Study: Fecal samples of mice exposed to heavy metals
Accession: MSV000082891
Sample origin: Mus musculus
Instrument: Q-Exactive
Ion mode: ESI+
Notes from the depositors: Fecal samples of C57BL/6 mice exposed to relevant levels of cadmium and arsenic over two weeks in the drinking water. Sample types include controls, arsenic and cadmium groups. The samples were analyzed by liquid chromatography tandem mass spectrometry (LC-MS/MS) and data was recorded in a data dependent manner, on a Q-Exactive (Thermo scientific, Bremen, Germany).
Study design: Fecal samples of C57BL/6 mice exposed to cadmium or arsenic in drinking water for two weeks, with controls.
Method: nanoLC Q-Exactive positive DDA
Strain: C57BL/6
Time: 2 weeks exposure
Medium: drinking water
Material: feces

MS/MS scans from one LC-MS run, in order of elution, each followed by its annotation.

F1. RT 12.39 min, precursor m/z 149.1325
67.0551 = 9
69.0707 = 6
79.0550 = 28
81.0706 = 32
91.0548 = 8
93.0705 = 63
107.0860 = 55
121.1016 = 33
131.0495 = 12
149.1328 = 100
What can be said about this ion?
Ion formula C11H17+; adduct and structure open.
Peak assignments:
  149.1328 = C11H17+ precursor
  121.1016 = C9H13+ loss of C2H4
  107.0860 = C8H11+ loss of C3H6
  93.0705 = C7H9+ loss of C4H8
  91.0548 = C7H7+ loss of C4H10
  81.0706 = C6H9+ loss of C5H8
  79.0550 = C6H7+ loss of C5H10
  69.0707 = C5H9+ loss of C6H8
  67.0551 = C5H7+ loss of C6H10

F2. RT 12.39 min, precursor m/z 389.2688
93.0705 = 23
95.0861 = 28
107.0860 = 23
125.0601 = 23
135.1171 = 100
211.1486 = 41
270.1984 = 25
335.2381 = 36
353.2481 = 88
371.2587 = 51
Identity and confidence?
Ion formula C24H37O4+; adduct and structure open. Likely class: Steroids and steroid derivatives.
Peak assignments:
  371.2587 = C24H35O3+ loss of H2O
  353.2481 = C24H33O2+ loss of 2 H2O
  335.2381 = C24H31O+ loss of 3 H2O
  270.1984 = C19H26O+•
  211.1486 = C16H19+ loss of C8H18O4
  135.1171 = C10H15+
  125.0601 = C7H9O2+
  107.0860 = C8H11+
  95.0861 = C7H11+
  93.0705 = C7H9+

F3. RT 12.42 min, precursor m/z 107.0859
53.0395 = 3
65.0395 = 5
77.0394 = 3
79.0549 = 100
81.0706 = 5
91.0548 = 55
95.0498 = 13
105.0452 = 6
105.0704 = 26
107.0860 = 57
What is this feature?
Ion formula C8H11+; adduct and structure open. May be an in-source fragment.
Peak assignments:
  107.0860 = C8H11+ precursor
  91.0548 = C7H7+ loss of CH4
  81.0706 = C6H9+ loss of C2H2
  79.0549 = C6H7+ loss of C2H4
  65.0395 = C5H5+ loss of C3H6

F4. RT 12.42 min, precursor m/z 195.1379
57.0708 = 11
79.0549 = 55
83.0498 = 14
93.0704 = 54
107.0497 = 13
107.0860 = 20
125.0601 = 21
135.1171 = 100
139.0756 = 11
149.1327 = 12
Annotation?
Ion formula C12H19O2+; adduct and structure open.
Peak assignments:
  149.1327 = C11H17+ loss of CH2O2
  139.0756 = C8H11O2+ loss of C4H8
  135.1171 = C10H15+ loss of C2H4O2
  125.0601 = C7H9O2+ loss of C5H10
  107.0860 = C8H11+ loss of C4H8O2
  107.0497 = C7H7O+ loss of C5H12O
  93.0704 = C7H9+ loss of C5H10O2
  83.0498 = C5H7O+ loss of C7H12O
  79.0549 = C6H7+ loss of C6H12O2
  57.0708 = C4H9+ loss of C8H10O2

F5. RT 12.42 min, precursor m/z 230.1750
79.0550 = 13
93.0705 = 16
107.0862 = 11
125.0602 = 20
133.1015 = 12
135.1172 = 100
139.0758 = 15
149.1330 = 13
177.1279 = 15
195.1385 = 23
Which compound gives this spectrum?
Likely formula C12H20O3 ([M+NH4]+, ion C12H24NO3+).
Peak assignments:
  195.1385 = C12H19O2+ loss of H2O + NH3
  177.1279 = C12H17O+ loss of 2 H2O + NH3
  149.1330 = C11H17+ loss of CH7NO3
  135.1172 = C10H15+ loss of C2H9NO3
  133.1015 = C10H13+ loss of C2H11NO3
  125.0602 = C7H9O2+ loss of C5H15NO
  107.0862 = C8H11+ loss of C4H13NO3
  93.0705 = C7H9+ loss of C5H15NO3
  79.0550 = C6H7+ loss of C6H17NO3
Structure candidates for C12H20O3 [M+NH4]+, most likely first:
  Dihydrojasmonic Acid, CCCCCC1C(=O)CCC1CC(=O)O: 33%
  something else: 67%

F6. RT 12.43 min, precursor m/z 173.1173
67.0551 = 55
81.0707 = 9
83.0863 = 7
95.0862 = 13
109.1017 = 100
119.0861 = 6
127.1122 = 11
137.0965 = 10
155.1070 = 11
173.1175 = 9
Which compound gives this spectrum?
Level 3: related to FA 9:2, with +H2O (+18.0106 Da). Ion formula C9H17O3+. Most simply water added: a hydrated form, or a less dehydrated ion of the same compound, position undetermined. The formula is firmer than the structure.
Peak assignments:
  173.1175 = C9H17O3+ precursor
  155.1070 = C9H15O2+ loss of H2O
  137.0965 = C9H13O+ loss of 2 H2O
  127.1122 = C8H15O+ loss of CH2O2
  119.0861 = C9H11+ loss of 3 H2O
  109.1017 = C8H13+ loss of CH2O2 + H2O
  95.0862 = C7H11+ loss of C2H6O3
  83.0863 = C6H11+ loss of C3H6O3
  81.0707 = C6H9+ loss of C3H8O3
  67.0551 = C5H7+ loss of C4H10O3

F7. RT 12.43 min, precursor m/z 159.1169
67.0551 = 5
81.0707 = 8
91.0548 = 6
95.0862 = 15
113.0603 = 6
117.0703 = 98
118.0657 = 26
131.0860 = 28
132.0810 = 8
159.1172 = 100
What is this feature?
Ion formula C12H15+; adduct and structure open.
Peak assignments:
  159.1172 = C12H15+ precursor
  131.0860 = C10H11+ loss of C2H4
  117.0703 = C9H9+ loss of C3H6
  95.0862 = C7H11+ loss of C5H4
  91.0548 = C7H7+ loss of C5H8
  81.0707 = C6H9+ loss of C6H6
  67.0551 = C5H7+ loss of C7H8

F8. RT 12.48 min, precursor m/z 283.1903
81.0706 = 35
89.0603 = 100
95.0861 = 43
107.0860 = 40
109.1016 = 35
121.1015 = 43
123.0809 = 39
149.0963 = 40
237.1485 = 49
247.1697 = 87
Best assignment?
Likely formula C16H26O4 ([M+H]+, ion C16H27O4+).
Peak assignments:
  247.1697 = C16H23O2+ loss of 2 H2O
  237.1485 = C14H21O3+ loss of C2H6O
  149.0963 = C10H13O+ loss of C6H14O3
  123.0809 = C8H11O+ loss of C8H16O3
  121.1015 = C9H13+ loss of C7H14O4
  109.1016 = C8H13+ loss of C8H14O4
  107.0860 = C8H11+ loss of C8H16O4
  95.0861 = C7H11+ loss of C9H16O4
  81.0706 = C6H9+

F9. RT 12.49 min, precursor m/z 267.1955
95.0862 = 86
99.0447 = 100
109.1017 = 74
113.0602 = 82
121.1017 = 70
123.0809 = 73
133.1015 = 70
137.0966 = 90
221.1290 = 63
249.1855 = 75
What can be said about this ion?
Likely formula C16H26O3 ([M+H]+, ion C16H27O3+).
Peak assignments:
  249.1855 = C16H25O2+ loss of H2O
  137.0966 = C9H13O+ loss of C7H14O2
  133.1015 = C10H13+ loss of C6H14O3
  123.0809 = C8H11O+ loss of C8H16O2
  121.1017 = C9H13+ loss of C7H14O3
  113.0602 = C6H9O2+ loss of C10H18O
  109.1017 = C8H13+ loss of C8H14O3
  99.0447 = C5H7O2+ loss of C11H20O
  95.0862 = C7H11+ loss of C9H16O3

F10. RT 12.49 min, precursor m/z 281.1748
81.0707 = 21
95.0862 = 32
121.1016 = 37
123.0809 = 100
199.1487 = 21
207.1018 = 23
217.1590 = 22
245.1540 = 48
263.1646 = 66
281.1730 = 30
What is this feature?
Ion formula C16H25O4+; adduct and structure open.
Peak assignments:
  281.1730 = C16H25O4+ precursor
  263.1646 = C16H23O3+ loss of H2O
  245.1540 = C16H21O2+ loss of 2 H2O
  217.1590 = C15H21O+ loss of CH2O2 + H2O
  207.1018 = C12H15O3+ loss of C4H10O
  199.1487 = C15H19+ loss of CH6O4
  123.0809 = C8H11O+ loss of C8H14O3
  121.1016 = C9H13+ loss of C7H12O4
  95.0862 = C7H11+ loss of C9H14O4
  81.0707 = C6H9+

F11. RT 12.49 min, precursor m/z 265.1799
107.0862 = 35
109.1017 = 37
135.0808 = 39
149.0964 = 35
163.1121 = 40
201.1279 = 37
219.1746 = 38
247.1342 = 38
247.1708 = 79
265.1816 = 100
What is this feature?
Ion formula C16H25O3+; adduct and structure open.
Peak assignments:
  265.1816 = C16H25O3+ precursor
  247.1708 = C16H23O2+ loss of H2O
  219.1746 = C15H23O+ loss of CH2O2
  201.1279 = C14H17O+ loss of C2H8O2
  163.1121 = C11H15O+ loss of C5H10O2
  149.0964 = C10H13O+ loss of C6H12O2
  135.0808 = C9H11O+ loss of C7H14O2
  109.1017 = C8H13+ loss of C8H12O3
  107.0862 = C8H11+ loss of C8H14O3

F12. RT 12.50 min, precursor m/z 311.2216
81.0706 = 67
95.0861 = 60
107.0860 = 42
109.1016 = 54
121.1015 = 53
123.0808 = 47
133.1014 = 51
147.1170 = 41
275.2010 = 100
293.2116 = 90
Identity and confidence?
Ion formula C18H31O4+; adduct and structure open. Likely class: Fatty Acyls.
Peak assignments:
  293.2116 = C18H29O3+ loss of H2O
  275.2010 = C18H27O2+ loss of 2 H2O
  147.1170 = C11H15+ loss of C7H16O4
  133.1014 = C10H13+ loss of C8H18O4
  123.0808 = C8H11O+ loss of C10H20O3
  121.1015 = C9H13+ loss of C9H18O4
  109.1016 = C8H13+
  107.0860 = C8H11+
  95.0861 = C7H11+
  81.0706 = C6H9+
